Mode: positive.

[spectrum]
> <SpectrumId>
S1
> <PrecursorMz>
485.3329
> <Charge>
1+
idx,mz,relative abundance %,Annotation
1,449.3123,100,C24H41N4O4+ (2 H2O lost)
2,467.3231,56,C24H43N4O5+ (H2O lost)
3,337.2122,37,C18H29N2O4+ (C6H16N2O2 lost)
4,431.3016,19,C24H39N4O3+ (3 H2O lost)
5,354.2388,18,C18H32N3O4+ (C6H13NO2 lost)
6,210.1489,15,C12H20NO2+
7,423.3332,15,C23H43N4O3+ (CH2O3 lost)
8,336.2281,14,C18H30N3O3+ (C6H15NO3 lost)
9,453.3433,11,
10,467.3592,11,
11,209.1649,8,C12H21N2O+
12,441.3440,7,C23H45N4O4+ (CO2 lost)
13,343.3066,6,C18H39N4O2+ (C6H6O4 lost)
14,227.1755,6,C12H23N2O2+
15,468.3084,5,C24H42N3O6+ (NH3 lost)
16,440.3125,5,C23H42N3O5+ (CH3NO lost)
17,259.2017,4,C13H27N2O3+
18,451.3279,4,
ID: C24H45N4O6+; most likely C24H44N4O6 as [M+H]+. No structure assigned. Eluted at 2397 s.

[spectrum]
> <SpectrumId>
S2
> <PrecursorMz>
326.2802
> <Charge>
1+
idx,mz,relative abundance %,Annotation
1,326.2803,100,C18H36N3O2+ (precursor)
2,308.2697,78,C18H34N3O+ (H2O lost)
3,209.1650,73,C12H21N2O+ (C6H15NO lost)
4,210.1489,58,C12H20NO2+ (C6H16N2 lost)
5,227.1755,30,C12H23N2O2+ (C6H13N lost)
6,199.2169,6,C12H27N2+ (C6H9NO2 lost)
7,182.1540,6,C11H20NO+ (C7H16N2O lost)
8,100.1121,5,C6H14N+
9,309.2536,3,C18H33N2O2+ (NH3 lost)
ID: The ion is C18H36N3O2+. Eluted at 2384 s.
Candidates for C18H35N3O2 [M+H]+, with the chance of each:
- O=C1CCCCC(=O)NCCCCCCNCCCCCCN1 (in silico), p=14%
- other, p=86%

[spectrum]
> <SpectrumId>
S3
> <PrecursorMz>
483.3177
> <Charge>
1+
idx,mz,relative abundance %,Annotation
1,465.3073,100,C24H41N4O5+ (H2O lost)
2,447.2965,29,C24H39N4O4+ (2 H2O lost)
3,466.2910,20,C24H40N3O6+ (NH3 lost)
4,354.2388,14,C18H32N3O4+ (C6H11NO2 lost)
5,337.2121,10,C18H29N2O4+ (C6H14N2O2 lost)
6,353.2070,10,C18H29N2O5+ (C6H14N2O lost)
7,370.2339,8,C18H32N3O5+ (C6H11NO lost)
8,386.2286,7,C18H32N3O6+ (C6H11N lost)
9,438.2962,5,C23H40N3O5+ (CH3NO lost)
10,421.3170,5,C23H41N4O3+ (CH2O3 lost)
11,382.2337,5,C19H32N3O5+ (C5H11NO lost)
12,429.2859,5,C24H37N4O3+ (3 H2O lost)
13,352.2230,4,C18H30N3O4+ (C6H13NO2 lost)
ID: C24H43N4O6+; most likely C24H42N4O6 as [M+H]+. No structure assigned. Eluted at 2366 s.

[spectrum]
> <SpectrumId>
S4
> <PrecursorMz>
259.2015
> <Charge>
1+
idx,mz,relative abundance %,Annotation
1,209.1649,100,C12H21N2O+ (CH6O2 lost)
2,227.1755,52,C12H23N2O2+ (CH4O lost)
3,100.1121,17,C6H14N+ (C7H13NO3 lost)
4,210.1489,14,C12H20NO2+ (CH7NO lost)
5,259.2018,6,C13H27N2O3+ (precursor)
6,242.1749,5,C13H24NO3+ (NH3 lost)
7,117.1386,4,C6H17N2+ (C7H10O3 lost)
ID: C13H27N2O3+; most likely C13H26N2O3 as [M+H]+. No structure assigned. Likely class: Fatty Acyls. Eluted at 1195 s.
Candidates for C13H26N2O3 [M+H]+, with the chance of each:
- methyl 6-(6-aminohexylamino)-6-oxohexanoate, COC(=O)CCCCC(=O)NCCCCCCN, p=47%
- 7-(6-aminohexylamino)-7-oxoheptanoic acid, NCCCCCCNC(=O)CCCCCC(=O)O, p=9%
- other, p=44%

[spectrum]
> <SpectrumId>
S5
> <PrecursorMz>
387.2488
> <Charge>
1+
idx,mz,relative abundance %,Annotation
1,369.2382,100,C19H33N2O5+ (H2O lost)
2,355.2229,29,C18H31N2O5+ (CH4O lost)
3,337.2122,23,C18H29N2O4+ (CH6O2 lost)
4,369.0800,9,
ID: C19H35N2O6+; most likely C19H34N2O6 as [M+H]+. No structure assigned. Eluted at 2455 s.
Candidates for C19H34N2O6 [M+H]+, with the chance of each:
- COC(=O)CCCCC(=O)NCCCCCCNC(=O)CCCCC(=O)O (in silico), p=14%
- other, p=86%

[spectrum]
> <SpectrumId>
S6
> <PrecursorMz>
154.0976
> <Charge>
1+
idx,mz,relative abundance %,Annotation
1,137.0710,100,C7H9N2O+ (NH3 lost)
2,111.0917,31,C6H11N2+ (HNCO lost)
3,84.0807,24,C5H10N+ (C2H2N2O lost)
4,126.1027,14,C6H12N3+ (CO lost)
5,127.0866,10,C6H11N2O+ (HCN lost)
6,120.0235,5,
ID: The ion is C7H12N3O+. Eluted at 968 s.

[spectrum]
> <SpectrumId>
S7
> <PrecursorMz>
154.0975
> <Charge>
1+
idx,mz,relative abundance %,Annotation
1,137.0710,100,C7H9N2O+ (NH3 lost)
2,111.0917,25,C6H11N2+ (HNCO lost)
3,84.0807,18,C5H10N+ (C2H2N2O lost)
4,126.1026,12,C6H12N3+ (CO lost)
5,127.0866,10,C6H11N2O+ (HCN lost)
ID: The ion is C7H12N3O+. Eluted at 1000 s.

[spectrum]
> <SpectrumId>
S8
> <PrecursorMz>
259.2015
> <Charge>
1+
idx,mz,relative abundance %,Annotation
1,209.1649,100,C12H21N2O+ (CH6O2 lost)
2,227.1755,57,C12H23N2O2+ (CH4O lost)
3,100.1121,19,C6H14N+ (C7H13NO3 lost)
4,210.1489,13,C12H20NO2+ (CH7NO lost)
5,117.1386,5,C6H17N2+ (C7H10O3 lost)
6,242.1752,5,C13H24NO3+ (NH3 lost)
7,259.2018,4,C13H27N2O3+ (precursor)
ID: C13H27N2O3+; most likely C13H26N2O3 as [M+H]+. No structure assigned. Likely class: Fatty Acyls. Eluted at 1161 s.
Candidates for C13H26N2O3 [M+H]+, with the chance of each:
- methyl 6-(6-aminohexylamino)-6-oxohexanoate, COC(=O)CCCCC(=O)NCCCCCCN, p=47%
- 7-(6-aminohexylamino)-7-oxoheptanoic acid, NCCCCCCNC(=O)CCCCCC(=O)O, p=9%
- other, p=44%

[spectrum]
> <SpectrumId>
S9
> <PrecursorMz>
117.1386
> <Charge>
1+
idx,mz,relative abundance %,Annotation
1,100.1121,100,C6H14N+ (NH3 lost)
2,58.0650,12,C3H8N+ (C3H9N lost)
3,77.8901,5,
4,77.9325,5,
5,101.0215,4,
ID: C6H17N2+; most likely C6H16N2 as [M+H]+. No structure assigned. Likely class: Organonitrogen compounds. Eluted at 829 s.
Candidates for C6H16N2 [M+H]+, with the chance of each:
- 1,6-Hexanediamine, NCCCCCCN, p=22%
- 2-ethylbutane-1,3-diamine, CCC(CN)C(C)N, p=3%
- other, p=75%

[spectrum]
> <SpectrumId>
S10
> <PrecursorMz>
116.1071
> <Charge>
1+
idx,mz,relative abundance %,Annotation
1,98.0969,100,C6H12N+ (H2O lost)
2,100.1126,72,
3,99.1002,40,
4,58.0654,33,C3H8N+ (C3H6O lost)
5,100.0762,22,C5H10NO+ (CH4 lost)
6,60.0448,8,C2H6NO+ (C4H8 lost)
ID: The ion is C6H14NO+. Eluted at 790 s.

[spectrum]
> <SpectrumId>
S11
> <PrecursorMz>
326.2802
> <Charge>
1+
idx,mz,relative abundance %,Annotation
1,326.2802,100,C18H36N3O2+ (precursor)
2,308.2696,65,C18H34N3O+ (H2O lost)
3,209.1649,57,C12H21N2O+ (C6H15NO lost)
4,210.1489,46,C12H20NO2+ (C6H16N2 lost)
5,227.1755,24,C12H23N2O2+ (C6H13N lost)
6,199.2169,5,C12H27N2+ (C6H9NO2 lost)
7,182.1539,5,C11H20NO+ (C7H16N2O lost)
8,100.1120,4,C6H14N+
ID: The ion is C18H36N3O2+. Eluted at 2352 s.
Candidates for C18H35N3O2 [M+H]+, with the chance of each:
- O=C1CCCCC(=O)NCCCCCCNCCCCCCN1 (in silico), p=14%
- other, p=86%

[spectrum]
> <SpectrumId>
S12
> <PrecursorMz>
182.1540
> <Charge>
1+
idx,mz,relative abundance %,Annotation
1,182.1540,100,C11H20NO+ (precursor)
2,126.0914,37,C7H12NO+ (C4H8 lost)
3,100.1120,26,C6H14N+ (C5H6O lost)
4,100.0757,24,C5H10NO+ (C6H10 lost)
5,112.0757,13,C6H10NO+ (C5H10 lost)
6,98.0964,10,C6H12N+ (C5H8O lost)
7,83.0855,5,C6H11+ (C5H9NO lost)
8,170.9137,3,
9,153.1272,3,C10H17O+ (CH3N lost)
10,84.0807,2,C5H10N+ (C6H10O lost)
ID: C11H20NO+; most likely C11H19NO as [M+H]+. No structure assigned. Eluted at 2297 s.

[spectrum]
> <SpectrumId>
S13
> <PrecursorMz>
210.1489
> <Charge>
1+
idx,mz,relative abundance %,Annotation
1,182.1539,100,C11H20NO+ (CO lost)
2,128.0706,65,C6H10NO2+ (C6H10 lost)
3,192.1383,34,C12H18NO+ (H2O lost)
4,210.1489,30,C12H20NO2+ (precursor)
5,111.0441,28,C6H7O2+ (C6H13N lost)
6,140.0706,27,C7H10NO2+ (C5H10 lost)
7,100.1120,16,C6H14N+ (C6H6O2 lost)
8,100.0757,9,C5H10NO+ (C7H10O lost)
9,112.0757,9,C6H10NO+ (C6H10O lost)
10,164.1434,8,C11H18N+ (CH2O2 lost)
11,126.0914,8,C7H12NO+ (C5H8O lost)
12,166.1591,5,C11H20N+ (CO2 lost)
13,147.1168,4,C11H15+ (CH5NO2 lost)
ID: The ion is C12H20NO2+. Eluted at 2294 s.

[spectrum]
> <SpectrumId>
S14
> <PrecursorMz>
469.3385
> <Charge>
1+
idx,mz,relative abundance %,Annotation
1,451.3277,100,C24H43N4O4+ (H2O lost)
2,354.2388,16,C18H32N3O4+ (C6H13NO lost)
3,469.3384,11,C24H45N4O5+ (precursor)
4,433.3175,7,C24H41N4O3+ (2 H2O lost)
5,452.3119,5,C24H42N3O5+ (NH3 lost)
6,337.2122,4,C18H29N2O4+ (C6H16N2O lost)
ID: C24H45N4O5+; most likely C24H44N4O5 as [M+H]+. No structure assigned. Eluted at 2386 s.

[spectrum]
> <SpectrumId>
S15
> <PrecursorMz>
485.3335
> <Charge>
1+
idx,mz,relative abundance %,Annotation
1,449.3120,100,C24H41N4O4+ (2 H2O lost)
2,467.3228,59,C24H43N4O5+ (H2O lost)
3,337.2121,33,C18H29N2O4+ (C6H16N2O2 lost)
4,431.3017,20,C24H39N4O3+ (3 H2O lost)
5,354.2388,19,C18H32N3O4+ (C6H13NO2 lost)
6,423.3331,15,C23H43N4O3+ (CH2O3 lost)
7,210.1489,14,C12H20NO2+
8,336.2281,13,C18H30N3O3+ (C6H15NO3 lost)
9,441.3439,6,C23H45N4O4+ (CO2 lost)
10,209.1649,5,C12H21N2O+
11,227.1754,5,C12H23N2O2+
12,307.2014,5,C17H27N2O3+ (C7H18N2O3 lost)
13,440.3126,5,C23H42N3O5+ (CH3NO lost)
14,451.3276,4,
ID: C24H45N4O6+; most likely C24H44N4O6 as [M+H]+. No structure assigned. Eluted at 2356 s.

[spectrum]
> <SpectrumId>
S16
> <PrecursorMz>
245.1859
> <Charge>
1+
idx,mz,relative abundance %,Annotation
1,209.1649,100,C12H21N2O+ (2 H2O lost)
2,227.1755,55,C12H23N2O2+ (H2O lost)
3,100.1121,16,C6H14N+ (C6H11NO3 lost)
4,245.1861,11,C12H25N2O3+ (precursor)
5,210.1490,8,C12H20NO2+ (H2O + NH3 lost)
6,117.1387,7,C6H17N2+ (C6H8O3 lost)
ID: C12H25N2O3+; most likely C12H24N2O3 as [M+H]+. No structure assigned. Eluted at 876 s.
Candidates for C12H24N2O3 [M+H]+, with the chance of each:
- 6-(6-aminohexylamino)-6-oxohexanoic acid, NCCCCCCNC(=O)CCCCC(=O)O (in silico), p=14%
- other, p=86%

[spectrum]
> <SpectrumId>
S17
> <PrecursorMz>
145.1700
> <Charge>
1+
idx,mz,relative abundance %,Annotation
1,100.1121,100,C6H14N+ (C2H7N lost)
2,128.1434,30,C8H18N+ (NH3 lost)
3,127.0866,20,
4,120.0237,18,
5,86.0965,4,C5H12N+ (C3H9N lost)
ID: C8H21N2+; most likely C8H20N2 as [M+H]+. No structure assigned. Eluted at 852 s.

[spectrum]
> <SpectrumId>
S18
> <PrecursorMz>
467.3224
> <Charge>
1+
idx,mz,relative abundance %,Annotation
1,449.3122,100,C24H41N4O4+ (H2O lost)
2,354.2388,19,C18H32N3O4+ (C6H11NO lost)
3,337.2122,16,C18H29N2O4+ (C6H14N2O lost)
4,336.2281,6,C18H30N3O3+ (C6H13NO2 lost)
5,450.2969,4,C24H40N3O5+ (NH3 lost)
ID: The ion is C24H43N4O5+. Eluted at 2261 s.

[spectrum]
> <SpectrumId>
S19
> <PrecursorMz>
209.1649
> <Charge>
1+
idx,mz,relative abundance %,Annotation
1,139.0867,100,C7H11N2O+ (C5H10 lost)
2,209.1650,86,C12H21N2O+ (precursor)
3,100.1121,83,C6H14N+ (C6H7NO lost)
4,127.0867,63,C6H11N2O+ (C6H10 lost)
5,110.0601,10,C6H8NO+ (C6H13N lost)
6,192.1385,10,C12H18NO+ (NH3 lost)
7,120.0237,8,
8,96.0807,5,C6H10N+ (C6H11NO lost)
9,83.0856,4,C6H11+ (C6H10N2O lost)
ID: C12H21N2O+; most likely C12H20N2O as [M+H]+. No structure assigned. Eluted at 846 s.

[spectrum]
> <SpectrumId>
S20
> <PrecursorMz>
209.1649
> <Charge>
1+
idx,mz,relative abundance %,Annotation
1,209.1649,100,C12H21N2O+ (precursor)
2,139.0867,39,C7H11N2O+ (C5H10 lost)
3,100.1121,38,C6H14N+ (C6H7NO lost)
4,127.0867,26,C6H11N2O+ (C6H10 lost)
5,110.0601,5,C6H8NO+ (C6H13N lost)
6,192.1384,3,C12H18NO+ (NH3 lost)
7,96.0808,3,C6H10N+ (C6H11NO lost)
8,83.0855,2,C6H11+ (C6H10N2O lost)
ID: The ion is C12H21N2O+. May be an in-source fragment. Eluted at 878 s.

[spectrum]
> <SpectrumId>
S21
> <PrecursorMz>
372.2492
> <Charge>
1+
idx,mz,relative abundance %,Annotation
1,354.2388,100,C18H32N3O4+ (H2O lost)
2,355.2227,83,C18H31N2O5+ (NH3 lost)
3,337.2122,46,C18H29N2O4+ (H2O + NH3 lost)
4,245.1860,6,C12H25N2O3+ (C6H9NO2 lost)
5,336.2279,5,C18H30N3O3+ (2 H2O lost)
ID: C18H34N3O5+; most likely C18H33N3O5 as [M+H]+. No structure assigned. Eluted at 1889 s.

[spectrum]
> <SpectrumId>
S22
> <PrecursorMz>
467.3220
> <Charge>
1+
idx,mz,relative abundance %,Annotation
1,449.3119,100,C24H41N4O4+ (H2O lost)
2,354.2387,18,C18H32N3O4+ (C6H11NO lost)
3,337.2121,15,C18H29N2O4+ (C6H14N2O lost)
4,467.3228,6,C24H43N4O5+ (precursor)
5,336.2281,5,C18H30N3O3+ (C6H13NO2 lost)
ID: The ion is C24H43N4O5+. Eluted at 2353 s.

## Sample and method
Source given for the study: environmental samples
Mass spectrometer: LTQ Orbitrap Velos Pro
Microcosm type: biotic
Treatment: DBNPA biocide
Material: stream water
Health: hydraulic fracturing impacted
Time: day 14
Setting: Alex Branch stream
Study: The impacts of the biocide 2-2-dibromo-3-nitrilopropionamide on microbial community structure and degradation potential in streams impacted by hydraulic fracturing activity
Tags: DBNPA, small molecule, bromine, stream water, fracking, metabolite
